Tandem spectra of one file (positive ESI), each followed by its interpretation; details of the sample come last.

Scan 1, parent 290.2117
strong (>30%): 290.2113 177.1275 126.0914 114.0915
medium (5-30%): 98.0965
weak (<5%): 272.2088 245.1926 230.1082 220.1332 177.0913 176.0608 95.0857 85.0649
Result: Best ion formula, uncertain: C18H28NO2+. Confidence 0.82. Observed at 620 s.
Assigned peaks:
  98.0965: C6H12N+ loss of C12H16O2
  114.0915: C6H12NO+ loss of C12H16O
  126.0914: C7H12NO+ loss of C11H16O
  177.1275: C12H17O+ loss of C6H11NO
  290.2113: C18H28NO2+ precursor

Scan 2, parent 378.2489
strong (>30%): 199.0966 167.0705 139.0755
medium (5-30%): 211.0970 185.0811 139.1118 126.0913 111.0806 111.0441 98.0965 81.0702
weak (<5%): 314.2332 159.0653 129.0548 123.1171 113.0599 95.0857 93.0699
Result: Ion C18H36NO7+, likely [M+NH4]+ of C18H32O7; structure open. Confidence 0.92. Observed at 581 s.
Assigned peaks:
  81.0702: C6H9+
  93.0699: C7H9+
  111.0441: C6H7O2+
  111.0806: C7H11O+
  113.0599: C6H9O2+
  129.0548: C6H9O3+
  139.0755: C8H11O2+
  139.1118: C9H15O+
  167.0705: C9H11O3+
  185.0811: C9H13O4+ loss of C9H23NO3
  199.0966: C10H15O4+ loss of C8H21NO3

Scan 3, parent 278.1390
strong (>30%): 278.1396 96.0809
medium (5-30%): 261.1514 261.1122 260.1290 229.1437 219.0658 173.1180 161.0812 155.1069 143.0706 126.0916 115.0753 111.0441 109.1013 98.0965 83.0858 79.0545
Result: The ion is C15H20NO4+. Confidence 0.98. Observed at 441 s.
Assigned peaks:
  79.0545: C6H7+ loss of C9H13NO4
  83.0858: C6H11+ loss of C9H9NO4
  96.0809: C6H10N+ loss of C9H10O4
  98.0965: C6H12N+ loss of C9H8O4
  109.1013: C8H13+ loss of C7H7NO4
  111.0441: C6H7O2+ loss of C9H13NO2
  115.0753: C6H11O2+ loss of C9H9NO2
  126.0916: C7H12NO+ loss of C8H8O3
  143.0706: C7H11O3+ loss of C8H9NO
  155.1069: C9H15O2+ loss of C6H5NO2
  161.0812: C7H13O4+ loss of C8H7N
  173.1180: C9H17O3+ loss of C6H3NO
  219.0658: C12H11O4+ loss of C3H9N
  260.1290: C15H18NO3+ loss of H2O
  261.1122: C15H17O4+ loss of NH3
  278.1396: C15H20NO4+ precursor

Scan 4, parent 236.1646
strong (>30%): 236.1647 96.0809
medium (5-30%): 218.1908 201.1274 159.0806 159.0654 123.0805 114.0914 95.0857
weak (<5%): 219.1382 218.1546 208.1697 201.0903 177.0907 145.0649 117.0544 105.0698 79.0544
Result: The ion is C14H22NO2+. Confidence 0.99. Observed at 431 s.
Assigned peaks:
  79.0544: C6H7+ loss of C8H15NO2
  95.0857: C7H11+ loss of C7H11NO2
  96.0809: C6H10N+ loss of C8H12O2
  105.0698: C8H9+ loss of C6H13NO2
  114.0914: C6H12NO+ loss of C8H10O
  123.0805: C8H11O+ loss of C6H11NO
  159.0806: C11H11O+ loss of C3H11NO
  177.0907: C11H13O2+ loss of C3H9N
  201.1274: C14H17O+ loss of H2O + NH3
  208.1697: C13H22NO+ loss of CO
  218.1546: C14H20NO+ loss of H2O
  219.1382: C14H19O2+ loss of NH3
  236.1647: C14H22NO2+ precursor

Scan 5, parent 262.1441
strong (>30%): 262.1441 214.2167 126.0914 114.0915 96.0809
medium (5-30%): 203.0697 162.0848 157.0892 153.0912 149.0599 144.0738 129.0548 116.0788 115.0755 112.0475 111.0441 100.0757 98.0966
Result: The ion is C15H20NO3+. Confidence 0.99. Observed at 440 s.
Assigned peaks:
  96.0809: C6H10N+ loss of C9H10O3
  98.0966: C6H12N+ loss of C9H8O3
  100.0757: C5H10NO+ loss of C10H10O2
  111.0441: C6H7O2+ loss of C9H13NO
  114.0915: C6H12NO+ loss of C9H8O2
  115.0755: C6H11O2+ loss of C9H9NO
  126.0914: C7H12NO+ loss of C8H8O2
  129.0548: C6H9O3+ loss of C9H11N
  149.0599: C9H9O2+ loss of C6H11NO
  153.0912: C9H13O2+ loss of C6H7NO
  157.0892: C11H11N+•
  203.0697: C12H11O3+ loss of C3H9N
  262.1441: C15H20NO3+ precursor

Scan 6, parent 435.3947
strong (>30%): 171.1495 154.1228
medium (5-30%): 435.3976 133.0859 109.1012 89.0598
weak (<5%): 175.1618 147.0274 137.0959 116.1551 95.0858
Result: The ion is C27H51N2O2+. Confidence 1.00. Observed at 683 s.
Assigned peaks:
  109.1012: C8H13+
  137.0959: C9H13O+
  154.1228: C9H16NO+
  171.1495: C9H19N2O+
  435.3976: C27H51N2O2+ precursor

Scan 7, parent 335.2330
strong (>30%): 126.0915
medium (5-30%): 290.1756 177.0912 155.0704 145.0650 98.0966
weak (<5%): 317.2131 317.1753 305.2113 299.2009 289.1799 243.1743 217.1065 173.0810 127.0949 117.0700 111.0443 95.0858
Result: The ion is C19H31N2O3+. Confidence 0.99. Observed at 472 s.
Assigned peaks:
  98.0966: C6H12N+
  117.0700: C9H9+
  126.0915: C7H12NO+
  145.0650: C10H9O+ loss of C9H22N2O2
  155.0704: C8H11O3+ loss of C11H20N2
  177.0912: C11H13O2+ loss of C8H18N2O
  289.1799: C18H25O3+ loss of CH6N2
  290.1756: C17H24NO3+ loss of C2H7N

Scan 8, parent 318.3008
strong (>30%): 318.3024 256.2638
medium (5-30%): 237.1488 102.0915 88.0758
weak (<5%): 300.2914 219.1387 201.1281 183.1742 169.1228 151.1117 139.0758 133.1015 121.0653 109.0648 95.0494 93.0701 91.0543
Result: The ion is C18H40NO3+. Confidence 0.98. Observed at 515 s.
Assigned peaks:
  91.0543: C7H7+
  93.0701: C7H9+
  95.0494: C6H7O+
  109.0648: C7H9O+
  133.1015: C10H13+ loss of C8H27NO3
  151.1117: C10H15O+ loss of C8H25NO2
  169.1228: C10H17O2+ loss of C8H23NO
  256.2638: C16H34NO+ loss of C2H6O2
  318.3024: C18H40NO3+ precursor

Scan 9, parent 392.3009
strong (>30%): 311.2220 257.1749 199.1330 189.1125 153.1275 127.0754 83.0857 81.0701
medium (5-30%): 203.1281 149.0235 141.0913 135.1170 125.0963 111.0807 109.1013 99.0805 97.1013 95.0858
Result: Ion C20H42NO6+, likely [M+NH4]+ of C20H38O6; structure open. Class: Fatty Acyls. Confidence 0.94. Observed at 647 s.
Assigned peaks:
  81.0701: C6H9+
  83.0857: C6H11+
  95.0858: C7H11+
  97.1013: C7H13+
  99.0805: C6H11O+
  109.1013: C8H13+
  111.0807: C7H11O+
  125.0963: C8H13O+
  127.0754: C7H11O2+
  135.1170: C10H15+
  141.0913: C8H13O2+
  153.1275: C10H17O+
  189.1125: C9H17O4+
  199.1330: C11H19O3+ loss of C9H23NO3
  203.1281: C10H19O4+ loss of C10H23NO2
  311.2220: C18H31O4+ loss of C2H11NO2

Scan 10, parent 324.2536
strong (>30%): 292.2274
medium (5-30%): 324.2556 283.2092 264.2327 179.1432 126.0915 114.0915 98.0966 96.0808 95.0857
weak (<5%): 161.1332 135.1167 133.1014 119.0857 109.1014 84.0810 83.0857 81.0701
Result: The ion is C19H34NO3+. Confidence 1.00. Observed at 636 s.
Assigned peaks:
  81.0701: C6H9+
  95.0857: C7H11+
  96.0808: C6H10N+
  98.0966: C6H12N+
  114.0915: C6H12NO+
  126.0915: C7H12NO+ loss of C12H22O2
  179.1432: C12H19O+ loss of C7H15NO2
  264.2327: C17H30NO+ loss of C2H4O2
  292.2274: C18H30NO2+ loss of CH4O
  324.2556: C19H34NO3+ precursor

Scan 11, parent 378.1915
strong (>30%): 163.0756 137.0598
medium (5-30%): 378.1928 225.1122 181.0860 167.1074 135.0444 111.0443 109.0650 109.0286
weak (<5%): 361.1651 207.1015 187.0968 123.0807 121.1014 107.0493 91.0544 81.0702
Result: The ion is C20H28NO6+. Class: Organooxygen compounds. Confidence 1.00. Observed at 559 s.
Assigned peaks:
  91.0544: C7H7+
  107.0493: C7H7O+
  109.0286: C6H5O2+
  109.0650: C7H9O+
  111.0443: C6H7O2+
  135.0444: C8H7O2+
  137.0598: C8H9O2+
  163.0756: C10H11O2+
  167.1074: C10H15O2+
  181.0860: C10H13O3+ loss of C10H15NO3
  225.1122: C12H17O4+ loss of C8H11NO2
  361.1651: C20H25O6+ loss of NH3
  378.1928: C20H28NO6+ precursor

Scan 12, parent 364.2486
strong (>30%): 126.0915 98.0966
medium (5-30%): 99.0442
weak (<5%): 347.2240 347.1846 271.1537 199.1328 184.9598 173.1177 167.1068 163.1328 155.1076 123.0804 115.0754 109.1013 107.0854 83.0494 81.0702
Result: Best ion formula, uncertain: C21H34NO4+. Confidence 0.82. Observed at 574 s.
Assigned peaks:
  98.0966: C6H12N+
  99.0442: C5H7O2+
  126.0915: C7H12NO+

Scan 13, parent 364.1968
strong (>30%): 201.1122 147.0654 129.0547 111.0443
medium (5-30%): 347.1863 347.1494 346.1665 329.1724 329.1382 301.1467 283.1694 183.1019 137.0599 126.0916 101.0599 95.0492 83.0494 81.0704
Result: Ion C16H30NO8+, likely [M+NH4]+ of C16H26O8; structure open. Class: Carboxylic acids and derivatives. Confidence 0.97. Observed at 402 s.
Assigned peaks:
  81.0704: C6H9+
  83.0494: C5H7O+
  95.0492: C6H7O+
  101.0599: C5H9O2+
  111.0443: C6H7O2+
  129.0547: C6H9O3+
  137.0599: C8H9O2+
  147.0654: C6H11O4+
  183.1019: C10H15O3+ loss of C6H15NO5
  201.1122: C10H17O4+ loss of C6H13NO4
Structure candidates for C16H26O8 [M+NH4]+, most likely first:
  6-[4-(5-carboxypentanoyloxy)butoxy]-6-oxohexanoic acid, O=C(O)CCCCC(=O)OCCCCOC(=O)CCCCC(=O)O, p=0.37
  6-[3-(5-carboxypentanoyloxy)butoxy]-6-oxohexanoic acid, CC(CCOC(=O)CCCCC(=O)O)OC(=O)CCCCC(=O)O, p=0.10
  other, p=0.53

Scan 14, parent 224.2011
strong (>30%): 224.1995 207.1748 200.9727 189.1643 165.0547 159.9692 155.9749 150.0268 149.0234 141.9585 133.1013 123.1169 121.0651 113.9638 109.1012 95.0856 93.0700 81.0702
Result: The ion is C14H26NO+. Another ion of the same compound would help confirm this. Confidence 0.98. Observed at 568 s.
Assigned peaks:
  81.0702: C6H9+ loss of C8H17NO
  93.0700: C7H9+ loss of C7H17NO
  95.0856: C7H11+ loss of C7H15NO
  109.1012: C8H13+ loss of C6H13NO
  121.0651: C8H9O+ loss of C6H17N
  123.1169: C9H15+ loss of C5H11NO
  189.1643: C14H21+ loss of H2O + NH3
  207.1748: C14H23O+ loss of NH3
  224.1995: C14H26NO+ precursor

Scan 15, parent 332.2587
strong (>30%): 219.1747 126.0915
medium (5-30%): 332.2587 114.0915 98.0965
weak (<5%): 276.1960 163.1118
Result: Ion C21H34NO2+, likely [M+H]+ of C21H33NO2; structure open. Class: Benzene and substituted derivatives. Confidence 0.97. Observed at 661 s.
Assigned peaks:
  98.0965: C6H12N+
  114.0915: C6H12NO+
  126.0915: C7H12NO+
  219.1747: C15H23O+ loss of C6H11NO
  332.2587: C21H34NO2+ precursor
Structure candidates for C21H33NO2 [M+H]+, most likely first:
  1-[(3,5-ditert-butyl-4-hydroxyphenyl)methyl]azepan-2-one, CC(C)(C)c1cc(CN2CCCCCC2=O)cc(C(C)(C)C)c1O, p=0.41
  other, p=0.59

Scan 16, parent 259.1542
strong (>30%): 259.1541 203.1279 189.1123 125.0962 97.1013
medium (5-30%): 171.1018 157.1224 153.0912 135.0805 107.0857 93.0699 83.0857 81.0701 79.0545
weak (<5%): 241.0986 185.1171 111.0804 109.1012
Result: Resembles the [M+H]+ spectrum of Azelaic acid (O=C(O)CCCCCCCC(=O)O, m/z 189.1121); the precursor differs by +C4H6O. Ion C13H23O5+, neutral C13H22O5. The link is tentative. Observed at 392 s.
Assigned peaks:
  79.0545: C6H7+ loss of C7H16O5
  81.0701: C6H9+ loss of C7H14O5
  83.0857: C6H11+ loss of C7H12O5
  93.0699: C7H9+ loss of C6H14O5
  97.1013: C7H13+ loss of C6H10O5
  107.0857: C8H11+ loss of C5H12O5
  109.1012: C8H13+ loss of C5H10O5
  111.0804: C7H11O+ loss of C6H12O4
  125.0962: C8H13O+ loss of C5H10O4
  135.0805: C9H11O+ loss of C4H12O4
  153.0912: C9H13O2+ loss of C4H10O3
  171.1018: C9H15O3+ loss of C4H8O2
  189.1123: C9H17O4+ loss of C4H6O
  259.1541: C13H23O5+ precursor

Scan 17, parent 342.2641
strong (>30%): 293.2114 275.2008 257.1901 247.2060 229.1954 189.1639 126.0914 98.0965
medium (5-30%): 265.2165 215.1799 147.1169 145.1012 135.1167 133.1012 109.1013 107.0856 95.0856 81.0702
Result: The ion is C19H36NO4+. Confidence 1.00. Observed at 632 s.
Assigned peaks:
  81.0702: C6H9+
  95.0856: C7H11+
  107.0856: C8H11+
  109.1013: C8H13+
  133.1012: C10H13+
  135.1167: C10H15+
  145.1012: C11H13+ loss of C8H23NO4
  147.1169: C11H15+ loss of C8H21NO4
  215.1799: C16H23+ loss of C3H13NO4
  229.1954: C17H25+ loss of C2H11NO4
  247.2060: C17H27O+ loss of C2H9NO3
  257.1901: C18H25O+ loss of CH11NO3
  265.2165: C17H29O2+ loss of C2H7NO2
  275.2008: C18H27O2+ loss of CH9NO2
  293.2114: C18H29O3+ loss of CH7NO

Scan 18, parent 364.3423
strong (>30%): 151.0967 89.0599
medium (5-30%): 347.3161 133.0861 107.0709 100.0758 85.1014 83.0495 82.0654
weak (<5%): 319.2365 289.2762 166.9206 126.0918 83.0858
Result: The ion is C20H46NO4+. Class: Organooxygen compounds. Confidence 1.00. Observed at 689 s.
Assigned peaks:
  83.0495: C5H7O+
  85.1014: C6H13+
  107.0709: C4H11O3+
  151.0967: C6H15O4+
  347.3161: C20H43O4+ loss of NH3

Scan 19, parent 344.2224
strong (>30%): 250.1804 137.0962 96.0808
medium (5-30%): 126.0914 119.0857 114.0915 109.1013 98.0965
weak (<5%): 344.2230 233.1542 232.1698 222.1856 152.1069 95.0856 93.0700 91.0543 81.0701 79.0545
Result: The ion is C21H30NO3+. Confidence 0.97. Observed at 625 s.
Assigned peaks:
  96.0808: C6H10N+
  98.0965: C6H12N+
  109.1013: C8H13+
  114.0915: C6H12NO+
  119.0857: C9H11+
  126.0914: C7H12NO+
  137.0962: C9H13O+
  250.1804: C15H24NO2+ loss of C6H6O
  344.2230: C21H30NO3+ precursor

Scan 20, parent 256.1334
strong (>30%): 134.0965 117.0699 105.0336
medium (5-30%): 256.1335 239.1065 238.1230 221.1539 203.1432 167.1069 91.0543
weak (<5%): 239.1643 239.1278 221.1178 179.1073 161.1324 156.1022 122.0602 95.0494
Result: C16H17NO2, [M+H]+: N-Benzoyl-L-phenylalaninol or an isomer (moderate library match). O=C(NC(CO)Cc1ccccc1)c1ccccc1. Belongs to Benzenoids / Benzene and substituted derivatives. Observed at 416 s.
Assigned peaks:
  91.0543: C7H7+ loss of C9H11NO2
  95.0494: C6H7O+ loss of C10H11NO
  105.0336: C7H5O+ loss of C9H13NO
  117.0699: C9H9+ loss of C7H9NO2
  122.0602: C7H8NO+ loss of C9H10O
  134.0965: C9H12N+ loss of C7H6O2
  238.1230: C16H16NO+ loss of H2O
  239.1065: C16H15O2+ loss of NH3
  256.1335: C16H18NO2+ precursor

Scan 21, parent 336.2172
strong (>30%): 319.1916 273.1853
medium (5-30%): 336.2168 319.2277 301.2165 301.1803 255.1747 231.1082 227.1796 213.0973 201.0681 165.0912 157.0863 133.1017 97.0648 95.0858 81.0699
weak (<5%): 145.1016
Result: Ion C19H30NO4+, likely [M+NH4]+ of C19H26O4; structure open. Confidence 0.96. Observed at 573 s.
Assigned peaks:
  81.0699: C6H9+
  95.0858: C7H11+
  97.0648: C6H9O+
  133.1017: C10H13+
  145.1016: C11H13+ loss of C8H17NO4
  157.0863: C8H13O3+ loss of C11H17NO
  165.0912: C10H13O2+ loss of C9H17NO2
  227.1796: C17H23+ loss of C2H7NO4
  255.1747: C18H23O+ loss of CH7NO3
  273.1853: C18H25O2+ loss of CH5NO2
  301.1803: C19H25O3+ loss of H2O + NH3
  319.1916: C19H27O4+ loss of NH3
  336.2168: C19H30NO4+ precursor

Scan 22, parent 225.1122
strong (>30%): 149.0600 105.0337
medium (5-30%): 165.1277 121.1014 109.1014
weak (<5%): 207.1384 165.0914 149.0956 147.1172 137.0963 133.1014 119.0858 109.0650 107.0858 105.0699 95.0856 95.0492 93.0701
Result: Ion C12H17O4+, likely [M+H]+ of C12H16O4; structure open. Class: Benzene and substituted derivatives. Confidence 0.97. Observed at 462 s.
Assigned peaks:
  105.0337: C7H5O+ loss of C5H12O3
  107.0858: C8H11+ loss of C4H6O4
  109.1014: C8H13+ loss of C4H4O4
  121.1014: C9H13+ loss of C3H4O4
  149.0600: C9H9O2+ loss of C3H8O2
Structure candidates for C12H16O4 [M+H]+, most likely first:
  2-(2-methoxyethoxy)ethyl benzoate, COCCOCCOC(=O)c1ccccc1, p=0.48
  other, p=0.52

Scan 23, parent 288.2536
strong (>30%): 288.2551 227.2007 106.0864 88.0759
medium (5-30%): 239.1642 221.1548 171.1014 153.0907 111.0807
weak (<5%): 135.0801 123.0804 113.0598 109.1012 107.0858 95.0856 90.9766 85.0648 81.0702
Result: Ion C16H34NO3+, likely [M+H]+ of C16H33NO3; structure open. Class: Fatty Acyls. Confidence 0.97. Observed at 537 s.
Assigned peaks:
  88.0759: C4H10NO+
  95.0856: C7H11+ loss of C9H23NO3
  106.0864: C4H12NO2+ loss of C12H22O
  111.0807: C7H11O+ loss of C9H23NO2
  153.0907: C9H13O2+ loss of C7H21NO
  227.2007: C14H27O2+ loss of C2H7NO
  288.2551: C16H34NO3+ precursor

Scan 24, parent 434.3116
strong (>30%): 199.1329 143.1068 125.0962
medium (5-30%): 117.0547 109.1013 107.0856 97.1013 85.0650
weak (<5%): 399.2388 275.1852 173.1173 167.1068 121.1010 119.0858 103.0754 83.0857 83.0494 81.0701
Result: Ion C22H44NO7+, likely [M+NH4]+ of C22H40O7; structure open. Confidence 0.90. Observed at 596 s.
Assigned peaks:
  85.0650: C5H9O+
  97.1013: C7H13+
  103.0754: C5H11O2+
  107.0856: C8H11+
  109.1013: C8H13+
  117.0547: C5H9O3+
  125.0962: C8H13O+
  143.1068: C8H15O2+
  199.1329: C11H19O3+

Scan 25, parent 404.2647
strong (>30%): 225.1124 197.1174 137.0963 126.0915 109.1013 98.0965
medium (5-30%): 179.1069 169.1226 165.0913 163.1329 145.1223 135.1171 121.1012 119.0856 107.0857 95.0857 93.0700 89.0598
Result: The ion is C20H38NO7+. Confidence 0.97. Observed at 604 s.
Assigned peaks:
  89.0598: C4H9O2+
  93.0700: C7H9+
  95.0857: C7H11+
  107.0857: C8H11+
  109.1013: C8H13+
  119.0856: C9H11+
  121.1012: C9H13+
  135.1171: C10H15+
  137.0963: C9H13O+
  145.1223: C8H17O2+
  163.1329: C8H19O3+
  165.0913: C10H13O2+
  169.1226: C10H17O2+
  179.1069: C11H15O2+
  197.1174: C11H17O3+

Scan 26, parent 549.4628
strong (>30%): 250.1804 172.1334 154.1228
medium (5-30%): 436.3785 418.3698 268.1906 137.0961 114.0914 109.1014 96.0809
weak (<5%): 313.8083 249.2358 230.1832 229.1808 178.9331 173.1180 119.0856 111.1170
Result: The ion is best explained as C33H61N2O4+. Observed at 690 s.
Assigned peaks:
  96.0809: C6H10N+
  109.1014: C8H13+
  114.0914: C6H12NO+
  137.0961: C9H13O+
  154.1228: C9H16NO+
  172.1334: C9H18NO2+
  250.1804: C15H24NO2+
  268.1906: C15H26NO3+
  436.3785: C27H50NO3+ loss of C6H11NO

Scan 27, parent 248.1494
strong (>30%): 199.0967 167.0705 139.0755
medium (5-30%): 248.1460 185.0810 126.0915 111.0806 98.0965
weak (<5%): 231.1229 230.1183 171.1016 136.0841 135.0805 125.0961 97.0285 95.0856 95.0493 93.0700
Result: Ion C11H22NO5+, likely [M+NH4]+ of C11H18O5; structure open. Class: Keto acids and derivatives. Confidence 0.97. Observed at 409 s.
Assigned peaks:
  111.0806: C7H11O+ loss of C4H11NO4
  139.0755: C8H11O2+ loss of C3H11NO3
  167.0705: C9H11O3+ loss of C2H11NO2
  185.0810: C9H13O4+ loss of C2H9NO
  199.0967: C10H15O4+ loss of CH7NO

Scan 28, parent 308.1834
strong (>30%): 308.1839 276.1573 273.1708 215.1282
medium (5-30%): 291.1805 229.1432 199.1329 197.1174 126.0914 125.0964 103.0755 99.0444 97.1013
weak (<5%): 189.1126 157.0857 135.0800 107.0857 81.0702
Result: The ion is C15H27NNaO4+. Another ion of the same compound would help confirm this. Confidence 0.93. Observed at 432 s.
Assigned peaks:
  97.1013: C7H13+
  99.0444: C5H7O2+
  103.0755: C5H11O2+
  107.0857: C8H11+
  125.0964: C8H13O+ loss of C7H14NNaO3
  126.0914: C7H12NO+ loss of C8H15NaO3
  197.1174: C11H17O3+ loss of C4H10NNaO
  199.1329: C11H19O3+ loss of C4H8NNaO
  215.1282: C11H19O4+ loss of C4H8NNa
  229.1432: C12H21O4+ loss of C3H6NNa
  276.1573: C14H23NNaO3+ loss of CH4O
  308.1839: C15H27NNaO4+ precursor

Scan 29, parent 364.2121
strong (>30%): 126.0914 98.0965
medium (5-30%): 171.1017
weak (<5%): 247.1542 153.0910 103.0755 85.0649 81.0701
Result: The ion is C20H30NO5+. Confidence 0.97. Observed at 579 s.
Assigned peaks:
  171.1017: C9H15O3+ loss of C11H15NO2

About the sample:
Source given for the study: environmental samples
MS platform: Q Exactive
Sample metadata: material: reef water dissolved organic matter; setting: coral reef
Data set: Moorea2021 Diel PearlJam Recharge
MassIVE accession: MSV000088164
